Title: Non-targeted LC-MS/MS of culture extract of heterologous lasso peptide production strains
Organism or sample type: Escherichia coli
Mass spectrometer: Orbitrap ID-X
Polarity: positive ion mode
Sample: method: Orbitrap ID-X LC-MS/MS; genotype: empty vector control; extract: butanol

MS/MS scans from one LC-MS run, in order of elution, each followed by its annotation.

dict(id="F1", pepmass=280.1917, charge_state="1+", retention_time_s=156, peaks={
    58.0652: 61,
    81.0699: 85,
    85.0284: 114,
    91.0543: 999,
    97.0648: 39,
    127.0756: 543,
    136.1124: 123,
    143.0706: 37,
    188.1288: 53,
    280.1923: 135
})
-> Tentative composition C16H26NO3+. Confidence 0.82.
Assigned peaks: 58.0652: C3H8N+; 81.0699: C6H9+; 85.0284: C4H5O2+; 91.0543: C7H7+; 127.0756: C7H11O2+; 136.1124: C9H14N+; 188.1288: C9H18NO3+ (loss of C7H8); 280.1923: C16H26NO3+ (precursor)

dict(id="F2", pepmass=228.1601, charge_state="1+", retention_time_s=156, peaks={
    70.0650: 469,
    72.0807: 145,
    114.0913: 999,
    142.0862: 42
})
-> Ion C12H22NO3+, likely [M+H]+ of C12H21NO3; structure open. Confidence 0.96.
Assigned peaks: 70.0650: C4H8N+; 72.0807: C4H10N+; 114.0913: C6H12NO+; 142.0862: C7H12NO2+ (loss of C5H10O)

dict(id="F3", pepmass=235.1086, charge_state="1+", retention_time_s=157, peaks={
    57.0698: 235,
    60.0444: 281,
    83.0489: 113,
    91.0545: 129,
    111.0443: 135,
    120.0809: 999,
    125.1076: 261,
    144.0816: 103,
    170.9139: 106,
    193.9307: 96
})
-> Composition C12H15N2O3+; not identified further. Class: Carboxylic acids and derivatives. Confidence 0.97.
Possible structures (probability): CYCLO(-PHE-SER), O=C1NC(Cc2ccccc2)C(=O)NC1CO as [M+H]+, p=0.40; Ser-phe, NC(CO)C(=O)NC(Cc1ccccc1)C(=O)O as [M+H-H2O]+, p=0.14; something else, p=0.46
Assigned peaks: 57.0698: C4H9+; 60.0444: C2H6NO+; 83.0489: C5H7O+; 91.0545: C7H7+; 111.0443: C6H7O2+; 120.0809: C8H10N+; 144.0816: C10H10N+ (loss of C2H5NO3)

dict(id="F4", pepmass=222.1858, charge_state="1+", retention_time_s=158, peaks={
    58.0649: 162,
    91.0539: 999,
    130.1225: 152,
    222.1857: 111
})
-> Ion C14H24NO+, likely [M]+ of C14H24NO; structure open. Class: Benzene and substituted derivatives. Confidence 0.88.
Possible structures for C14H24NO [M]+ (probability): C[N+](C)(CCCCCO)Cc1ccccc1 (in silico), p=0.15; something else, p=0.85
Assigned peaks: 58.0649: C3H8N+; 91.0539: C7H7+; 130.1225: C7H16NO+ (loss of C7H8); 222.1857: C14H24NO+ (precursor)

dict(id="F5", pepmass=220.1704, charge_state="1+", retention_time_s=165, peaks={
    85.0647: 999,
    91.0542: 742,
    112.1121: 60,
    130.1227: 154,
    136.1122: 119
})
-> Composition C14H22NO+; not identified further. Class: Benzene and substituted derivatives. Confidence 0.99.
Possible structures (probability): CC(=O)CCC[N+](C)(C)Cc1ccccc1 as [M]+ (in silico), p=0.14; 5-[benzyl(ethyl)amino]pentan-2-one, CCN(CCCC(C)=O)Cc1ccccc1 as [M+H]+, p=0.12; something else, p=0.74
Assigned peaks: 85.0647: C5H9O+; 91.0542: C7H7+; 112.1121: C7H14N+; 130.1227: C7H16NO+ (loss of C7H6); 136.1122: C9H14N+ (loss of C5H8O)

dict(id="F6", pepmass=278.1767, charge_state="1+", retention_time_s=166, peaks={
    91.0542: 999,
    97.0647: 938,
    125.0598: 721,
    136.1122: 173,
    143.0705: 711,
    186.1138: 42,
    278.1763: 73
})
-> Composition C16H24NO3+; not identified further. Class: Benzene and substituted derivatives. Confidence 0.99.
Possible structures for C16H24NO3 [M]+ (probability): C[N+](C)(CCCC(=O)CCC(=O)O)Cc1ccccc1 (in silico), p=0.14; something else, p=0.86
Assigned peaks: 91.0542: C7H7+; 97.0647: C6H9O+; 125.0598: C7H9O2+; 136.1122: C9H14N+; 143.0705: C7H11O3+; 278.1763: C16H24NO3+ (precursor)

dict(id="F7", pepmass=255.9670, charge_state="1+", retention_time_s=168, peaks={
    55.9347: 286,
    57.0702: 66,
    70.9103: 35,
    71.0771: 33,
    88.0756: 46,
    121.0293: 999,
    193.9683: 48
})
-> Not annotated.

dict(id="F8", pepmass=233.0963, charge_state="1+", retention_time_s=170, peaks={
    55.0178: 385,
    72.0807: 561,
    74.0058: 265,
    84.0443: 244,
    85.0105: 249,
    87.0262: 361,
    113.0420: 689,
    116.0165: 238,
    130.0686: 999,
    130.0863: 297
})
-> Ion C9H17N2O3S+, likely [M+H]+ of C9H16N2O3S; structure open. Class: Carboxylic acids and derivatives. Confidence 0.92.
Possible structures for C9H16N2O3S [M+H]+ (probability): CCCC1NC(C(=O)NCC(=O)O)CS1 (in silico), p=0.11; CC(C)C1NC(C(=O)NCC(=O)O)CS1 (in silico), p=0.04; something else, p=0.85
Assigned peaks: 55.0178: C3H3O+; 72.0807: C4H10N+; 74.0058: C2H4NS+; 84.0443: C4H6NO+; 85.0105: C4H5S+; 87.0262: C4H7S+; 113.0420: C6H9S+; 116.0165: C4H6NOS+; 130.0686: C6H12NS+; 130.0863: C6H12NO2+
